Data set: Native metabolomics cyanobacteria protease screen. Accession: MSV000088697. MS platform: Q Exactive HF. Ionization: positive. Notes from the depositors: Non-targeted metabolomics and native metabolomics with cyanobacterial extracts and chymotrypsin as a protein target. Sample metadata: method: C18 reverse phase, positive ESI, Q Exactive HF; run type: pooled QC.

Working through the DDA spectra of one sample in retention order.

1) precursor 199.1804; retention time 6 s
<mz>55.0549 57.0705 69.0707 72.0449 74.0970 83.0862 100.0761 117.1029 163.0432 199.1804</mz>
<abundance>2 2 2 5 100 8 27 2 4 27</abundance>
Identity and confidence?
Likely formula C11H22N2O ([M+H]+, ion C11H23N2O+). (p = 0.96).
Possible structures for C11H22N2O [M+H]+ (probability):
  3-cyclohexyl-1,1-diethylurea, CCN(CC)C(=O)NC1CCCCC1 (0.20)
  something else (0.80)
Peaks:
  199.1804 = C11H23N2O+ (precursor)
  100.0761 = C5H10NO+
  83.0862 = C6H11+
  74.0970 = C4H12N+
  72.0449 = C3H6NO+

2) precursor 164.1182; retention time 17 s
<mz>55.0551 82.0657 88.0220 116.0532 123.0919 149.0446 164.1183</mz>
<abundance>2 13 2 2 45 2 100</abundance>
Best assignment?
Composition C9H14N3+; not identified further. (p = 1.00).
Peaks:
  164.1183 = C9H14N3+ (precursor)
  123.0919 = C7H11N2+
  82.0657 = C5H8N+

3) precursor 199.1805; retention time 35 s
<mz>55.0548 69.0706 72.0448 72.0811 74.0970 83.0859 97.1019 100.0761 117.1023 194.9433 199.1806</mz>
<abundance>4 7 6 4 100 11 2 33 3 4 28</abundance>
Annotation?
Likely formula C11H22N2O ([M+H]+, ion C11H23N2O+). Likely class: Organic carbonic acids and derivatives. (p = 0.95).
Possible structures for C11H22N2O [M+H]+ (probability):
  3-cyclohexyl-1,1-diethylurea, CCN(CC)C(=O)NC1CCCCC1 (0.20)
  something else (0.80)
Peaks:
  199.1806 = C11H23N2O+ (precursor)
  100.0761 = C5H10NO+
  83.0859 = C6H11+
  74.0970 = C4H12N+
  72.0448 = C3H6NO+
  69.0706 = C5H9+
  55.0548 = C4H7+

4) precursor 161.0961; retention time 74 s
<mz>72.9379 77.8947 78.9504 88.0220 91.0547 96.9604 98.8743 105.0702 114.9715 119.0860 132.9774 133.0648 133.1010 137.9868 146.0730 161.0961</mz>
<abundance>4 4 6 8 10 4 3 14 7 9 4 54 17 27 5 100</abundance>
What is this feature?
Composition C11H13O+; not identified further. (p = 1.00).
Peaks:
  161.0961 = C11H13O+ (precursor)
  133.1010 = C10H13+
  133.0648 = C9H9O+
  119.0860 = C9H11+
  105.0702 = C8H9+
  91.0547 = C7H7+

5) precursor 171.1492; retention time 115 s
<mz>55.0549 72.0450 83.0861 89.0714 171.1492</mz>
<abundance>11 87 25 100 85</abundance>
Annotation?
Likely formula C9H18N2O ([M+H]+, ion C9H19N2O+). (p = 0.90).
Possible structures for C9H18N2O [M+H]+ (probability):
  3-Cyclohexyl-1,1-dimethylurea, CN(C)C(=O)NC1CCCCC1 (0.28)
  something else (0.72)
Peaks:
  171.1492 = C9H19N2O+ (precursor)
  89.0714 = C3H9N2O+
  83.0861 = C6H11+
  72.0450 = C3H6NO+
  55.0549 = C4H7+

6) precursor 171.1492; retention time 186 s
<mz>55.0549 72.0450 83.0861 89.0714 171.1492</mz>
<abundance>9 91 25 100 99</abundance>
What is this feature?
Likely formula C9H18N2O ([M+H]+, ion C9H19N2O+). (p = 0.90).
Possible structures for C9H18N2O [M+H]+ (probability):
  3-Cyclohexyl-1,1-dimethylurea, CN(C)C(=O)NC1CCCCC1 (0.28)
  something else (0.72)
Peaks:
  171.1492 = C9H19N2O+ (precursor)
  89.0714 = C3H9N2O+
  83.0861 = C6H11+
  72.0450 = C3H6NO+
  55.0549 = C4H7+

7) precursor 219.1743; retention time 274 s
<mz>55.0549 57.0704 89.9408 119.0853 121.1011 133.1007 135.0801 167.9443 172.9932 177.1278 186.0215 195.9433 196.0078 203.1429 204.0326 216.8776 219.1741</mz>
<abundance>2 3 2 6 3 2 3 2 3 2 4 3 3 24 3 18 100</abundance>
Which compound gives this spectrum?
Composition C15H23O+; not identified further. (p = 0.98).
Possible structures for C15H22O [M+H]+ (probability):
  Turmerone, CC(C)=CC(=O)CC(C)C1=CCC(C)=CC1 (0.13)
  Tumerone, CC(C)=CC(=O)CC(C)C1=CC=C(C)CC1 (0.05)
  something else (0.82)
Peaks:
  219.1741 = C15H23O+ (precursor)
  203.1429 = C14H19O+
  177.1278 = C12H17O+
  135.0801 = C9H11O+
  133.1007 = C10H13+
  121.1011 = C9H13+
  119.0853 = C9H11+
  57.0704 = C4H9+
  55.0549 = C4H7+

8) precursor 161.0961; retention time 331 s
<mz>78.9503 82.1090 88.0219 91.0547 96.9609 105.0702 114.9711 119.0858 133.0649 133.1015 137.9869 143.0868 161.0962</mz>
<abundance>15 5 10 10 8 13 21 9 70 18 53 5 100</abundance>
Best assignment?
Composition C11H13O+; not identified further. (p = 1.00).
Peaks:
  161.0962 = C11H13O+ (precursor)
  143.0868 = C11H11+
  133.1015 = C10H13+
  133.0649 = C9H9O+
  119.0858 = C9H11+
  105.0702 = C8H9+
  91.0547 = C7H7+
